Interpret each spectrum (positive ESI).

MsmsSpectrum(spectrum_id=1, prec_mz=231.0976, charge="1+", masses=[168.0660,185.0921,186.0765,214.0715,214.1056], heights=[45,6,69,100,10], ann=["C8H10NO3+ loss of CH5NO2","C8H13N2O3+ loss of CH2O2","C8H12NO4+ loss of CH3NO","C9H12NO5+ loss of NH3",""])
Assignment: C9H15N2O5+; most likely C9H14N2O5 as [M+H]+. No structure assigned. It comes off at 1.9 min.

MsmsSpectrum(spectrum_id=2, prec_mz=246.0973, charge="1+", masses=[70.0660,71.0693,72.0816,98.9848,126.0917,147.0770,154.0868,182.0817,184.0611,200.0923,228.0873,228.1239,246.0980], heights=[13,7,10,6,4,5,6,48,5,60,100,7,26], ann=["C4H8N+","","C4H10N+","","C7H12NO+","","C8H12NO2+ loss of C2H4O4","C9H12NO3+ loss of CH2O2 + H2O","C8H10NO4+ loss of C2H6O2","C9H14NO4+ loss of CH2O2","C10H14NO5+ loss of H2O","","C10H16NO6+ precursor"])
Assignment: The ion is C10H16NO6+. Class: Carboxylic acids and derivatives. It comes off at 1.9 min.

MsmsSpectrum(spectrum_id=3, prec_mz=292.1024, charge="1+", masses=[84.0451,85.0292,97.0291,126.0555,130.0503,142.0505,172.0609,196.0608,226.0717,238.0718,256.0821], heights=[10,5,17,18,100,6,44,7,5,9,4], ann=["C4H6NO+","C4H5O2+","C5H5O2+","C6H8NO2+","C5H8NO3+","C6H8NO3+","C7H10NO4+","C9H10NO4+ loss of C2H8O4","C10H12NO5+ loss of CH6O3","C11H12NO5+ loss of 3 H2O","C11H14NO6+ loss of 2 H2O"])
Assignment: The ion is C11H18NO8+. It comes off at 1.9 min.

MsmsSpectrum(spectrum_id=4, prec_mz=183.1129, charge="1+", masses=[69.0343,83.0500,111.0447,113.9643,123.0922,135.0922,139.0870,141.9591,165.1027,183.1133], heights=[9,3,3,7,10,11,3,5,64,100], ann=["C4H5O+","C5H7O+","C6H7O2+ loss of C3H8N2","","C7H11N2+ loss of C2H4O2","C8H11N2+ loss of CH4O2","C7H11N2O+ loss of C2H4O","","C9H13N2O+ loss of H2O","C9H15N2O2+ precursor"])
Assignment: C9H15N2O2+; most likely C9H14N2O2 as [M+H]+. No structure assigned. It comes off at 1.9 min.

MsmsSpectrum(spectrum_id=5, prec_mz=320.1450, charge="1+", masses=[70.0660,85.0292,97.0291,125.0477,127.0396,134.0454,146.0453,146.0815,159.0768,178.0504,196.0610,212.0560,224.0564,242.0668,260.0765,274.1407,302.0881,302.1276], heights=[74,30,32,59,29,46,35,33,39,41,36,53,27,47,56,100,35,40], ann=["C4H8N+","C4H5O2+","C5H5O2+","C6H7NO2+•","C6H7O3+","C4H8NO4+","C5H8NO4+","C6H12NO3+","C6H11N2O3+","C9H8NO3+","C9H10NO4+","C9H10NO5+","C10H10NO5+ loss of C2H12N2O2","C10H12NO6+ loss of C2H10N2O","","C11H20N3O5+ loss of CH2O2","",""])
Assignment: C12H22N3O7+; most likely C12H21N3O7 as [M+H]+. No structure assigned. Class: Carboxylic acids and derivatives. It comes off at 1.9 min.

MsmsSpectrum(spectrum_id=6, prec_mz=199.1071, charge="1+", masses=[70.0659,97.0290,106.9927,125.0031,126.0556,137.0800,141.0305,151.0870,153.0681,153.1026,154.0867,158.0028,163.0870,171.0777,176.9978,181.0617,181.0980,199.1087], heights=[15,9,11,9,17,14,17,12,10,18,36,13,13,14,13,14,30,100], ann=["C4H8N+","C5H5O2+","","","C6H8NO2+ loss of C3H7NO","","C5H5N2O3+ loss of C4H10","C8H11N2O+ loss of CH4O2","","C8H13N2O+ loss of CH2O2","C8H12NO2+ loss of CH3NO","","C9H11N2O+ loss of 2 H2O","C7H11N2O3+ loss of C2H4","","","C9H13N2O2+ loss of H2O","C9H15N2O3+ precursor"])
Assignment: Tentative composition C9H15N2O3+. It comes off at 1.9 min.

MsmsSpectrum(spectrum_id=7, prec_mz=270.1180, charge="1+", masses=[69.0343,81.0344,85.0292,91.0398,97.0291,99.0446,108.0450,109.0291,126.0556,127.0395,140.0344,145.0500,155.0114,206.0804,217.0714,224.0928,234.0751,252.0870], heights=[27,31,100,21,87,18,33,33,38,74,31,83,20,18,30,18,19,68], ann=["C4H5O+","C5H5O+","C4H5O2+","C3H7O3+","C5H5O2+","C5H7O2+","","C6H5O2+","","C6H7O3+","","C6H9O4+","","","C9H13O6+ loss of 2 H2O + NH3","","",""])
Assignment: The ion is C9H20NO8+. It comes off at 1.9 min.

MsmsSpectrum(spectrum_id=8, prec_mz=259.1287, charge="1+", masses=[70.0659,81.0342,84.0451,97.0291,97.0766,116.0711,127.0394,128.0711,169.0975,196.0977,214.1079,232.1187,242.1030,259.1290], heights=[8,20,7,8,5,21,4,35,7,4,20,25,100,75], ann=["C4H8N+","C5H5O+","C4H6NO+","C5H5O2+","C5H9N2+","C5H10NO2+","C6H7O3+","C6H10NO2+","C8H13N2O2+ loss of C3H6O3","C10H14NO3+ loss of CH5NO2","C10H16NO4+ loss of CH3NO","C10H18NO5+ loss of HCN","C11H16NO5+ loss of NH3","C11H19N2O5+ precursor"])
Assignment: The ion is C11H19N2O5+. It comes off at 1.9 min.

MsmsSpectrum(spectrum_id=9, prec_mz=275.1235, charge="1+", masses=[97.0291,98.0324,130.0504,131.0536,161.0714,175.0873,179.0821,191.0819,193.0979,197.0926,203.0822,209.0926,221.0928,227.1032,239.0745,239.1034,257.1133,275.1244], heights=[9,6,16,11,7,6,25,13,6,65,9,14,31,15,18,34,51,100], ann=["C5H5O2+","","C5H8NO3+","","C9H9N2O+","C10H11N2O+","C9H11N2O2+ loss of C2H8O4","C10H11N2O2+ loss of CH8O4","C10H13N2O2+ loss of CH6O4","C9H13N2O3+ loss of C2H6O3","C11H11N2O2+ loss of H8O4","C10H13N2O3+ loss of CH6O3","C11H13N2O3+ loss of 3 H2O","C10H15N2O4+ loss of CH4O2","","C11H15N2O4+ loss of 2 H2O","","C11H19N2O6+ precursor"])
Assignment: The ion is C11H19N2O6+. It comes off at 1.9 min.

MsmsSpectrum(spectrum_id=10, prec_mz=273.1075, charge="1+", masses=[84.0451,97.0291,109.0290,114.0556,127.0395,130.0503,142.0504,154.0503,164.0711,192.0660,210.0765,226.0718,238.0717,256.0818,256.1281], heights=[7,49,8,5,5,100,19,5,6,19,5,15,60,14,5], ann=["C4H6NO+","C5H5O2+","C6H5O2+","C5H8NO2+","C6H7O3+","C5H8NO3+","C6H8NO3+","C7H8NO3+","C9H10NO2+","C10H10NO3+ loss of CH7NO3","C10H12NO4+ loss of CH5NO2","C10H12NO5+ loss of CH5NO","C11H12NO5+ loss of H2O + NH3","C11H14NO6+ loss of NH3",""])
Assignment: The ion is C11H17N2O6+. It comes off at 1.9 min.

MsmsSpectrum(spectrum_id=11, prec_mz=204.0867, charge="1+", masses=[60.0452,69.0343,81.0342,85.0291,96.0815,97.0291,98.0607,99.0447,109.0290,126.0554,127.0395,140.0710,144.0660,145.0500,158.0817,168.0660,186.0766,204.0868], heights=[39,29,17,45,20,47,11,23,40,46,30,51,67,14,45,30,63,100], ann=["C2H6NO+","C4H5O+","C5H5O+","C4H5O2+","C6H10N+","C5H5O2+","C5H8NO+","C5H7O2+","C6H5O2+ loss of C2H9NO3","C6H8NO2+ loss of C2H6O3","C6H7O3+ loss of C2H7NO2","C7H10NO2+ loss of CH2O2 + H2O","C6H10NO3+ loss of C2H4O2","C6H9O4+ loss of C2H5NO","C7H12NO3+ loss of CH2O2","C8H10NO3+ loss of 2 H2O","C8H12NO4+ loss of H2O","C8H14NO5+ precursor"])
Assignment: The ion is C8H14NO5+. It comes off at 1.9 min.

MsmsSpectrum(spectrum_id=12, prec_mz=286.0920, charge="1+", masses=[70.0659,81.0343,85.0292,97.0291,124.0397,126.0917,127.0397,157.0088,186.0771,222.0779,232.0609,233.0671,240.0891,250.0727,268.0834,268.1198,269.1156,286.0942], heights=[3,3,5,7,10,9,3,4,5,3,4,3,3,6,16,6,4,100], ann=["C4H8N+","C5H5O+","C4H5O2+","C5H5O2+","C6H6NO2+","C7H12NO+","C6H7O3+","","C8H12NO4+","C11H12NO4+ loss of CH2O2 + H2O","C12H10NO4+ loss of 3 H2O","C9H13O7+ loss of C3H3N","","C12H12NO5+ loss of 2 H2O","C12H14NO6+ loss of H2O","","","C12H16NO7+ precursor"])
Assignment: The ion is C12H16NO7+. It comes off at 1.9 min.

MsmsSpectrum(spectrum_id=13, prec_mz=238.0709, charge="1+", masses=[81.0342,84.0451,97.0290,109.0290,114.0555,130.0503,142.0503,154.0503,164.0711,192.0659,210.0765,238.0714], heights=[11,8,13,55,6,6,12,31,31,98,10,100], ann=["C5H5O+","C4H6NO+","C5H5O2+","C6H5O2+","C5H8NO2+","C5H8NO3+","C6H8NO3+ loss of C5H4O2","C7H8NO3+ loss of C4H4O2","C9H10NO2+ loss of C2H2O3","C10H10NO3+ loss of CH2O2","C10H12NO4+ loss of CO","C11H12NO5+ precursor"])
Assignment: The ion is C11H12NO5+. It comes off at 2.0 min.

MsmsSpectrum(spectrum_id=14, prec_mz=321.1290, charge="1+", masses=[69.0343,85.0291,97.0290,100.0764,102.0557,127.0394,128.0346,128.0711,130.0502,146.0816,148.0607,156.0659,160.0967,239.0667,257.0811,275.0891,275.1251,303.1236], heights=[22,27,30,84,33,23,61,29,39,100,49,26,27,27,26,24,31,22], ann=["C4H5O+","C4H5O2+","C5H5O2+","C5H10NO+","C4H8NO2+","C6H7O3+","C5H6NO3+","C6H10NO2+","C5H8NO3+","C6H12NO3+","C5H10NO4+","C7H10NO3+","C7H14NO3+","C10H11N2O5+ loss of C2H10O3","","C10H15N2O7+ loss of C2H6O","C11H19N2O6+ loss of CH2O2",""])
Assignment: C12H21N2O8+; most likely C12H20N2O8 as [M+H]+. No structure assigned. It comes off at 2.0 min.

MsmsSpectrum(spectrum_id=15, prec_mz=331.1497, charge="1+", masses=[70.0660,81.0343,97.0291,127.0397,138.0554,150.0916,169.0613,187.0723,198.9864,237.0874,265.0841,277.0839,283.1304,295.0950,313.1060,313.1365,314.1254,331.1515], heights=[22,24,61,23,17,18,43,56,15,29,16,38,17,27,26,23,16,100], ann=["C4H8N+","C5H5O+","C5H5O2+","C6H7O3+","C7H8NO2+","C9H12NO+","C7H9N2O3+","C7H11N2O4+","","C11H13N2O4+ loss of C3H10O3","C12H13N2O5+ loss of C2H10O2","","C13H19N2O5+ loss of CH4O2","","","","C14H20NO7+ loss of NH3","C14H23N2O7+ precursor"])
Assignment: Tentative composition C14H23N2O7+. It comes off at 2.0 min.

MsmsSpectrum(spectrum_id=16, prec_mz=171.0763, charge="1+", masses=[57.0343,69.0343,72.0816,83.0499,97.0291,98.0608,98.9848,103.0396,111.0439,123.0558,126.0555,126.0918,130.0084,130.0502,149.0028,153.0540,153.0662,171.0767], heights=[75,39,36,17,26,17,36,33,20,17,100,71,22,16,21,25,15,31], ann=["C3H5O+","C4H5O+","C4H10N+ loss of C3HNO3","C5H7O+ loss of C2H4N2O2","C5H5O2+ loss of C2H6N2O","C5H8NO+ loss of C2H3NO2","","C4H7O3+ loss of C3H4N2","C6H7O2+ loss of CH4N2O","C6H7N2O+ loss of CH4O2","C6H8NO2+ loss of CH3NO","","","C5H8NO3+ loss of C2H3N","","","C7H9N2O2+ loss of H2O","C7H11N2O3+ precursor"])
Assignment: The ion is C7H11N2O3+. It comes off at 2.0 min.

MsmsSpectrum(spectrum_id=17, prec_mz=242.1022, charge="1+", masses=[57.0344,73.0293,81.0343,93.0553,97.0291,114.0556,115.0396,121.0654,144.0661,152.0711,162.0919,168.1026,171.0660,180.1025,196.0973,214.1077,224.0921,242.1030], heights=[5,6,42,7,7,13,5,5,6,5,46,4,4,100,7,4,12,100], ann=["C3H5O+","C3H5O2+","C5H5O+","C3H9O3+","C5H5O2+","C5H8NO2+","C5H7O3+","C8H9O+","C6H10NO3+ loss of C5H6O2","C8H10NO2+ loss of C3H6O3","C10H12NO+ loss of CH4O4","C9H14NO2+ loss of C2H2O3","C8H11O4+ loss of C3H5NO","C10H14NO2+ loss of CH2O3","C10H14NO3+ loss of CH2O2","C10H16NO4+ loss of CO","C11H14NO4+ loss of H2O","C11H16NO5+ precursor"])
Assignment: The ion is C11H16NO5+. Class: Carboxylic acids and derivatives. It comes off at 2.0 min.

MsmsSpectrum(spectrum_id=18, prec_mz=287.1231, charge="1+", masses=[69.0342,85.0292,97.0293,108.0451,126.0556,126.0918,127.0394,144.0660,145.0499,186.0767,241.1190,251.1026,269.1145,270.0596,270.0976,287.1257], heights=[4,13,8,26,100,20,6,7,4,4,4,5,9,4,8,49], ann=["C4H5O+","C4H5O2+","C5H5O2+","C6H6NO+","C6H8NO2+","C7H12NO+","C6H7O3+","C6H10NO3+","C6H9O4+","C8H12NO4+","C11H17N2O4+ loss of CH2O2","","C12H17N2O5+ loss of H2O","","C12H16NO6+ loss of NH3","C12H19N2O6+ precursor"])
Assignment: The ion is C12H19N2O6+. It comes off at 2.0 min.

MsmsSpectrum(spectrum_id=19, prec_mz=268.0811, charge="1+", masses=[136.0629,137.0465,176.0710,222.0768,223.0804,250.1057,268.0828], heights=[5,12,6,100,4,4,45], ann=["","","C10H10NO2+ loss of C2H4O4","C11H12NO4+ loss of CH2O2","","","C12H14NO6+ precursor"])
Assignment: Tentative composition C12H14NO6+. It comes off at 2.0 min.

MsmsSpectrum(spectrum_id=20, prec_mz=214.0708, charge="1+", masses=[122.0606,125.0478,150.0554,152.0710,168.0659,168.1011,178.0504,178.1060,186.0764,196.0608,196.0967,196.1165,214.0714], heights=[7,4,9,90,48,5,7,6,5,14,6,4,100], ann=["C7H8NO+ loss of C2H4O4","","C8H8NO2+ loss of CH2O2 + H2O","C8H10NO2+ loss of CH2O3","C8H10NO3+ loss of CH2O2","","C9H8NO3+ loss of 2 H2O","","C8H12NO4+ loss of CO","C9H10NO4+ loss of H2O","","","C9H12NO5+ precursor"])
Assignment: C9H12NO5+; most likely C9H11NO5 as [M+H]+. No structure assigned. It comes off at 2.0 min.

MsmsSpectrum(spectrum_id=21, prec_mz=319.1608, charge="1+", masses=[70.0659,97.0290,116.0713,125.0478,127.0395,144.0659,159.0770,186.0755,204.0989,212.0565,242.0662,253.1188,256.1296,260.0762,274.1408,301.1456,302.1305,319.1623], heights=[95,33,26,28,23,23,39,45,84,28,27,41,24,30,89,26,33,100], ann=["C4H8N+","C5H5O2+","C5H10NO2+","C6H7NO2+•","C6H7O3+","C6H10NO3+","C6H11N2O3+","C6H10N4O3+•","C7H14N3O4+","C9H10NO5+","","","C11H18N3O4+ loss of CH5NO2","","C11H20N3O5+ loss of CH3NO","","","C12H23N4O6+ precursor"])
Assignment: C12H23N4O6+; most likely C12H22N4O6 as [M+H]+. No structure assigned. It comes off at 2.0 min.

MsmsSpectrum(spectrum_id=22, prec_mz=274.0919, charge="1+", masses=[84.0453,97.0291,109.0291,114.0557,130.0504,142.0505,154.0503,164.0712,192.0661,197.0927,221.0929,226.0718,238.0718,239.1038,256.0821,256.1285,257.1134,274.0931], heights=[8,50,8,6,100,20,5,6,19,8,5,14,60,5,15,8,7,12], ann=["C4H6NO+","C5H5O2+","C6H5O2+","C5H8NO2+","C5H8NO3+","C6H8NO3+","C7H8NO3+","C9H10NO2+","C10H10NO3+ loss of CH6O4","","","C10H12NO5+ loss of CH4O2","C11H12NO5+ loss of 2 H2O","","C11H14NO6+ loss of H2O","","","C11H16NO7+ precursor"])
Assignment: The ion is C11H16NO7+. Class: Carboxylic acids and derivatives. It comes off at 2.0 min.
Ranked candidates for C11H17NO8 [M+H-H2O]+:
N-Fructosyl pyroglutamate, O=C(O)C1CCC(=O)N1CC1(O)OC(CO)C(O)C1O (0.12)
O=C(O)C1CCC(=O)N1CC1(O)OCC(O)C(O)C1O (0.07)
O=C(CN1C(=O)CCC1C(=O)O)C(O)C(O)C(O)CO (0.04)
not listed (0.77)

MsmsSpectrum(spectrum_id=23, prec_mz=198.0761, charge="1+", masses=[85.0291,96.0453,97.0290,108.0450,108.0814,112.0399,124.0762,126.0556,136.0404,136.0762,140.0348,152.0707,154.0504,154.0867,180.0661,180.1023,198.0765], heights=[3,4,5,4,11,3,4,5,3,82,11,6,50,8,11,5,100], ann=["C4H5O2+","C5H6NO+","C5H5O2+","C6H6NO+ loss of C3H6O3","C7H10N+ loss of C2H2O4","C5H6NO2+ loss of C4H6O2","C7H10NO+ loss of C2H2O3","C6H8NO2+ loss of C3H4O2","C7H6NO2+ loss of C2H6O2","C8H10NO+ loss of CH2O3","C6H6NO3+ loss of C3H6O","C8H10NO2+ loss of CH2O2","C7H8NO3+ loss of C2H4O","C8H12NO2+ loss of CO2","C9H10NO3+ loss of H2O","","C9H12NO4+ precursor"])
Assignment: The ion is C9H12NO4+. It comes off at 2.0 min.

MsmsSpectrum(spectrum_id=24, prec_mz=272.1124, charge="1+", masses=[69.0343,70.0659,83.0495,85.0291,96.0451,97.0292,110.0608,111.0448,127.0399,147.0652,200.0919,226.1044,236.0553,237.0863,254.0657,254.1028,254.1384,272.1127], heights=[3,3,2,3,7,7,3,14,3,2,4,4,3,2,5,7,2,100], ann=["C4H5O+","C4H8N+","C5H7O+","C4H5O2+","C5H6NO+","C5H5O2+","C6H8NO+","C6H7O2+","C6H7O3+","C6H11O4+","C9H14NO4+ loss of C3H4O2","","","","","C12H16NO5+ loss of H2O","","C12H18NO6+ precursor"])
Assignment: The ion is C12H18NO6+. It comes off at 2.0 min.

MsmsSpectrum(spectrum_id=25, prec_mz=351.1761, charge="1+", masses=[81.0344,84.0817,97.0293,126.0920,128.0710,154.0503,189.1233,190.0714,201.1237,223.1454,232.0821,240.0872,252.0871,267.1349,279.1359,288.1086,297.1461,334.1130], heights=[8,24,11,48,12,9,8,12,11,8,9,11,10,100,8,23,14,10], ann=["C5H5O+","C5H10N+","C5H5O2+","C7H12NO+","C6H10NO2+","C7H8NO3+","C8H17N2O3+","C7H12NO5+","C9H17N2O3+","C12H19N2O2+","C9H14NO6+","C11H14NO5+","C12H14NO5+ loss of C2H13NO3","C13H19N2O4+ loss of CH8O4","C14H19N2O4+ loss of H8O4","C12H18NO7+ loss of C2H9NO","C14H21N2O5+ loss of 3 H2O",""])
Assignment: C14H27N2O8+; most likely C14H26N2O8 as [M+H]+. No structure assigned. It comes off at 2.0 min.

MsmsSpectrum(spectrum_id=26, prec_mz=158.1174, charge="1+", masses=[84.0816,86.0609,88.0401,106.9927,112.0763,125.0032,130.0868,140.0348,158.1175], heights=[22,5,7,15,100,6,9,11,10], ann=["C5H10N+ loss of C3H6O2","C4H8NO+ loss of C4H8O","C3H6NO2+ loss of C5H10","","C6H10NO+ loss of C2H6O","","C6H12NO2+ loss of C2H4","","C8H16NO2+ precursor"])
Assignment: C8H16NO2+; most likely C8H15NO2 as [M+H]+. No structure assigned. It comes off at 2.0 min.

MsmsSpectrum(spectrum_id=27, prec_mz=126.0552, charge="1+", masses=[108.0450,109.0291,126.0555], heights=[100,8,16], ann=["C6H6NO+ loss of H2O","C6H5O2+ loss of NH3","C6H8NO2+ precursor"])
Assignment: The ion is C6H8NO2+. It comes off at 2.0 min.

MsmsSpectrum(spectrum_id=28, prec_mz=230.1023, charge="1+", masses=[86.0608,113.9644,116.0712,128.0712,142.0503,152.0714,166.0869,168.0661,182.0819,184.0607,184.0981,185.0925,186.0405,194.0817,212.0924,212.1300,213.0881,230.1040], heights=[9,14,9,8,10,8,29,9,21,11,24,12,18,15,67,8,11,100], ann=["C4H8NO+","","C5H10NO2+","C6H10NO2+","C6H8NO3+ loss of C4H8O2","C8H10NO2+ loss of C2H6O3","C9H12NO2+ loss of CH2O2 + H2O","C8H10NO3+ loss of C2H6O2","C9H12NO3+ loss of CH4O2","C8H10NO4+ loss of C2H6O","C9H14NO3+ loss of CH2O2","","C7H8NO5+ loss of C3H8","C10H12NO3+ loss of 2 H2O","C10H14NO4+ loss of H2O","","","C10H16NO5+ precursor"])
Assignment: The ion is C10H16NO5+. It comes off at 2.0 min.

MsmsSpectrum(spectrum_id=29, prec_mz=241.1544, charge="1+", masses=[57.0343,69.0343,73.0293,81.0343,84.0452,85.0292,93.0554,97.0291,103.0397,114.0556,130.0504,144.0659,152.0708,162.0918,180.1025,196.0968,224.0921,241.1553], heights=[6,7,5,53,61,5,7,11,12,12,31,5,5,49,100,7,13,70], ann=["C3H5O+","C4H5O+","C3H5O2+","C5H5O+","C4H6NO+","C4H5O2+","C3H9O3+","C5H5O2+","C4H7O3+","C5H8NO2+","C5H8NO3+","C6H10NO3+ loss of C6H11N","C8H10NO2+ loss of C4H11NO","C10H12NO+ loss of C2H9NO2","C10H14NO2+ loss of C2H7NO","C10H14NO3+ loss of C2H7N","","C12H21N2O3+ precursor"])
Assignment: The ion is C12H21N2O3+. It comes off at 2.0 min.

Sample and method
Source given for the study: cereal vinegar sediment (food)
Instrument: Q Exactive HF-X
Sample metadata: method: positive mode, HSS T3, Q Exactive HF-X; material: cereal vinegar sediment; extract: 80% methanol
Project: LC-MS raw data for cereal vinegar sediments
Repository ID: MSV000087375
